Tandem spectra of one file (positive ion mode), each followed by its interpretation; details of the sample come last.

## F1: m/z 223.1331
73.0653 9.5 C4H9O+
81.0701 19.3 C6H9+
83.0858 84.7 C6H11+
85.0649 19.9 C5H9O+
91.0546 8.9 C7H7+
93.0701 15.0 C7H9+
95.0492 29.0 C6H7O+
95.0857 16.0 C7H11+
105.0703 13.2 C8H9+
107.0858 35.5 C8H11+
109.0649 11.1 C7H9O+
109.1013 17.9 C8H13+
119.0858 22.1 C9H11+
121.1013 15.8
123.0804 19.6 C8H11O+
131.0858 32.6 C10H11+
133.1015 21.2 C10H13+
135.0806 12.2 C9H11O+
135.1166 22.4 C10H15+
141.0548 64.8 C7H9O3+
147.1171 6.2 C11H15+
159.1170 10.8 C12H15+
163.1125 21.7 C11H15O+
173.1327 38.3
177.1277 6.2 C12H17O+
181.1222 24.4 C11H17O2+
205.1229 8.9 C13H17O2+
223.1326 100.0 precursor
Annotation: Ion formula C13H19O3+; adduct and structure open. (p = 0.98). RT = 849 s

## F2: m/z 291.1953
79.0545 38.7 C6H7+
81.0701 38.5 C6H9+
83.0857 10.0
91.0545 17.6 C7H7+
93.0700 40.9 C7H9+
95.0491 14.7 C6H7O+
95.0857 24.6 C7H11+
105.0701 16.2 C8H9+
107.0856 35.7 C8H11+
109.0649 20.1 C7H9O+
109.1012 12.2 C8H13+
117.0702 12.8 C9H9+
119.0858 30.9 C9H11+
121.0649 14.1 C8H9O+
121.1015 21.5
123.0810 9.9 C8H11O+
131.0858 16.4 C10H11+
133.1014 10.5 C10H13+
135.0807 24.1 C9H11O+
135.1169 22.2 C10H15+
143.0858 11.1 C11H11+
145.1013 16.2 C11H13+
147.0807 15.6 C10H11O+
149.0959 11.1 C10H13O+
149.1331 15.2 C11H17+
161.0961 10.1 C11H13O+
273.1848 26.0 C18H25O2+
291.1953 100.0 precursor
Annotation: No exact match. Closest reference: FA 18:4+1O, CCC=CCC1C(=O)C=CC1CCCCCCCC(=O)O ([M+H-H2O]+ 275.2006), shifted by +15.9949 (+O). That gives C18H27O3+. Reads as an extra oxygen (hydroxylated or oxidized form). The scaffold is a hypothesis. RT = 850 s

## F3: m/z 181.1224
79.0546 4.9 C6H7+
81.0337 3.3
81.0701 4.6 C6H9+
83.0494 26.1 C5H7O+
91.0542 2.6
93.0699 10.1 C7H9+
95.0492 9.4 C6H7O+
95.0856 3.6
97.0649 15.1 C6H9O+
105.0701 4.6 C8H9+
107.0490 2.3
107.0856 11.6 C8H11+
111.0442 2.6
116.9720 27.5
119.0856 2.8
121.0649 4.2 C8H9O+
121.1013 15.9
123.0805 20.6 C8H11O+
125.0598 54.2 C7H9O2+
135.0803 3.6
135.1169 10.4 C10H15+
139.0755 3.6
139.9879 8.4
145.1016 9.5 C11H13+
163.1120 100.0 C11H15O+
181.1224 42.5 precursor
Annotation: Ion formula C11H17O2+; adduct and structure open. (p = 1.00) May be an in-source fragment of F1. RT = 850 s

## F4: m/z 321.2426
79.0545 30.7 C6H7+
81.0701 40.2 C6H9+
83.0858 26.2 C6H11+
91.0543 24.0 C7H7+
93.0700 33.9 C7H9+
95.0493 22.0 C6H7O+
95.0857 27.1 C7H11+
97.0649 17.6 C6H9O+
105.0701 29.1 C8H9+
107.0494 12.7 C7H7O+
107.0857 35.9 C8H11+
109.0649 13.3 C7H9O+
109.1015 14.0 C8H13+
119.0857 27.8 C9H11+
121.1013 23.7
125.0964 13.8 C8H13O+
131.0856 16.3 C10H11+
133.1012 25.8 C10H13+
135.1170 13.2 C10H15+
145.1014 26.2 C11H13+
147.1171 17.3 C11H15+
149.0963 33.3 C10H13O+
159.1170 12.9 C12H15+
163.1120 24.0 C11H15O+
239.1797 12.7 C18H23+
257.1902 17.7 C18H25O+
275.2006 100.0 C18H27O2+
321.2432 32.8 precursor
Annotation: Ion formula C20H33O3+; adduct and structure open. (p = 1.00). RT = 850 s

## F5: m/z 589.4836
71.0859 29.0 C5H11+
79.0546 26.5 C6H7+
81.0701 53.0 C6H9+
83.0859 21.3 C6H11+
85.1013 19.4 C6H13+
91.0544 34.5 C7H7+
93.0701 38.7 C7H9+
95.0857 55.5 C7H11+
105.0700 49.5 C8H9+
107.0857 25.5 C8H11+
109.1014 25.3 C8H13+
119.0858 50.0 C9H11+
121.1012 25.3
131.0859 22.3 C10H11+
133.1015 49.9 C10H13+
135.1171 28.0 C10H15+
145.1015 29.3 C11H13+
147.1171 51.7 C11H15+
159.1172 26.1 C12H15+
161.1328 35.8 C12H17+
171.1175 20.8 C13H15+
173.1323 16.2 C13H17+
175.1488 17.5 C13H19+
185.1329 17.0 C14H17+
241.1956 42.1 C18H25+
259.2059 95.0 C18H27O+
313.2736 100.0 C19H37O3+
333.2428 48.1 C21H33O3+
Annotation: Ion C37H65O5+, likely [M+H]+ of C37H64O5; structure open. (p = 0.91). RT = 856 s

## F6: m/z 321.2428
79.0545 45.5 C6H7+
81.0702 61.9 C6H9+
83.0858 36.1 C6H11+
91.0544 30.2 C7H7+
93.0701 40.3 C7H9+
95.0494 19.8 C6H7O+
95.0857 36.8 C7H11+
97.0650 26.8 C6H9O+
97.1013 30.2 C7H13+
105.0700 36.0 C8H9+
107.0493 14.9 C7H7O+
107.0857 63.0 C8H11+
109.1015 22.5 C8H13+
119.0858 33.4 C9H11+
121.1014 23.5
125.0963 23.4 C8H13O+
131.0859 17.9 C10H11+
133.1014 29.7 C10H13+
135.0808 14.9 C9H11O+
135.1170 18.1 C10H15+
145.1015 20.2 C11H13+
147.1172 19.0 C11H15+
149.0964 37.3 C10H13O+
159.1174 15.1 C12H15+
163.1119 24.3 C11H15O+
257.1911 15.6 C18H25O+
275.2006 100.0 C18H27O2+
321.2430 30.4 precursor
Annotation: Ion formula C20H33O3+; adduct and structure open. (p = 1.00). RT = 859 s

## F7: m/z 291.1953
79.0545 36.8 C6H7+
81.0701 38.0 C6H9+
91.0544 22.2 C7H7+
93.0700 30.5 C7H9+
95.0494 16.2 C6H7O+
95.0860 20.5 C7H11+
105.0701 22.5 C8H9+
107.0860 31.4 C8H11+
109.0650 31.9 C7H9O+
109.1012 7.0 C8H13+
117.0700 19.7 C9H9+
119.0859 38.4 C9H11+
121.0649 7.0 C8H9O+
121.1012 19.1
123.0809 7.1 C8H11O+
125.0965 7.3
131.0857 16.5 C10H11+
133.1016 13.4 C10H13+
135.0808 48.3 C9H11O+
135.1168 15.1 C10H15+
143.0861 6.7 C11H11+
145.1017 21.2 C11H13+
147.0809 18.9 C10H11O+
149.0961 6.9 C10H13O+
159.1173 7.0 C12H15+
249.1490 11.1
273.1853 45.0 C18H25O2+
291.1954 100.0 precursor
Annotation: Level 3: related to the [M+H]+ ion of 8-[3-oxo-2-[(E)-pent-2-enyl]cyclopenten-1-yl]octanoic acid, CCC=CCC1=C(CCCCCCCC(=O)O)CCC1=O, with -H2 (-2.0157 Da). Formula C18H26O3, [M+H]+. Likely change: two fewer hydrogens (one more ring or double bond). The link is tentative. RT = 863 s

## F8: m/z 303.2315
71.0497 40.4 C4H7O+
73.0650 8.8 C4H9O+
81.0700 7.0 C6H9+
91.0544 12.4 C7H7+
93.0701 10.3 C7H9+
95.0858 10.5 C7H11+
97.0650 7.5 C6H9O+
99.0807 21.4 C6H11O+
105.0702 29.4 C8H9+
107.0863 9.3 C8H11+
111.0802 6.8 C7H11O+
119.0858 29.6 C9H11+
121.1014 9.9
131.0864 16.4 C10H11+
133.1015 29.8 C10H13+
145.1015 19.9 C11H13+
147.1174 28.2 C11H15+
157.1015 8.1 C12H13+
159.1171 25.9 C12H15+
161.1327 6.6 C12H17+
165.1279 22.7 C11H17O+
169.1020 7.9
171.1173 6.5 C13H15+
173.1330 35.7 C13H17+
183.1172 21.3
239.1795 7.3 C18H23+
257.1881 9.5
303.2319 100.0 precursor
Annotation: Ion formula probably C20H31O2+. (p = 0.78). RT = 871 s

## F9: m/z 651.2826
407.2233 3.8
415.1932 5.1 C28H23N4+
429.2141 5.5 C22H29N4O5+
457.2035 4.5
458.2150 3.9
471.2240 6.6 C24H31N4O6+
472.2344 4.1
473.1910 5.5
486.2052 5.4
487.2142 19.8
499.2146 12.1 C32H27N4O2+
500.2222 3.8
501.2334 5.2 C25H33N4O7+
513.1918 6.1 C31H29O7+
517.2227 15.3
527.2078 4.1 C32H31O7+
529.2231 4.7
545.2426 6.8
559.2350 23.3 C34H31N4O4+
563.2673 7.0 C34H35N4O4+
573.2512 100.0 C35H33N4O4+
587.2291 4.7 C35H31N4O5+
591.2599 5.4 C35H35N4O5+
601.2446 15.2 C36H33N4O5+
605.2822 3.7
619.2573 20.5 C36H35N4O6+
633.2721 74.2 C37H37N4O6+
651.2831 49.7 precursor
Annotation: Ion C37H39N4O7+, likely [M+H]+ of C37H38N4O7; structure open. (p = 0.95). RT = 873 s

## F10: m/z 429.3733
71.0860 8.4 C5H11+
81.0702 5.8 C6H9+
83.0859 2.7
85.1014 5.0 C6H13+
95.0856 4.4 C7H11+
107.0857 3.6
109.1015 5.2 C8H13+
119.0858 2.3
121.1012 3.3
135.0807 4.9 C9H11O+
137.0962 6.7 C9H13O+
139.0753 2.5
145.1014 2.4
149.0963 13.6 C10H13O+
159.1172 3.1
163.1121 19.3 C11H15O+
165.0914 100.0 C10H13O2+
175.1121 6.1 C12H15O+
177.0912 13.2 C11H13O2+
187.1119 3.9
189.1270 2.3
191.1070 12.8 C12H15O2+
201.1279 3.3
205.1231 11.2 C13H17O2+
219.1384 7.3 C14H19O2+
233.1537 2.0
411.3631 2.3
429.3734 41.3 precursor
Annotation: Ion formula C29H49O2+; adduct and structure open. (p = 0.98). RT = 875 s

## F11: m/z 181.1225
83.0494 21.9 C5H7O+
93.0702 5.6 C7H9+
95.0494 9.0 C6H7O+
97.0649 9.2 C6H9O+
105.0701 2.0
107.0857 7.9 C8H11+
121.1016 9.9
123.0810 9.3 C8H11O+
125.0599 43.0 C7H9O2+
135.1171 5.5 C10H15+
145.1016 8.9 C11H13+
163.1121 100.0 C11H15O+
181.1223 30.9 precursor
Annotation: Ion C11H17O2+, likely [M+H]+ of C11H16O2; structure open. (p = 0.95). RT = 878 s.
Structure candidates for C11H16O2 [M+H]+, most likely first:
- 3-methyl-1-(7-oxabicyclo[2.2.1]heptan-2-yl)but-2-en-1-one, CC(C)=CC(=O)C1CC2CCC1O2 0.10
- 2,2-dimethyl-5,6,7,8-tetrahydro-3H-chromen-4-one, CC1(C)CC(=O)C2=C(CCCC2)O1 0.06
- CC(C)=CC(=O)CC1CCCC1=O (in silico) 0.03
- none of these 0.81

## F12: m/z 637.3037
407.2223 4.0
421.2408 3.1
429.2086 4.7
430.2189 3.0
443.2251 3.0
444.2361 4.3
457.2397 3.6
458.2545 4.4
459.2118 6.1
472.2278 5.0 C33H30NO2+
473.2352 17.5 C31H29N4O+
476.2231 2.2
485.2359 11.7
486.2399 2.6
487.2495 3.0
499.2136 2.6
503.2463 6.2
515.2484 2.5
531.2341 5.1
559.2714 100.0 C35H35N4O3+
587.2671 11.8 C36H35N4O4+
591.2643 3.0
619.2930 97.2 C37H39N4O5+
637.3040 28.2 precursor
Annotation: Ion C37H41N4O6+, likely [M+H]+ of C37H40N4O6; structure open. (p = 0.96). RT = 895 s

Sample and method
Organism listed for the study: Solanum lycopersicum
Acquired on: Q Exactive
Run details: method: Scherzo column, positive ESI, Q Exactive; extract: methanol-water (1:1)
Data set: Tomato Endophyte Positive Mode
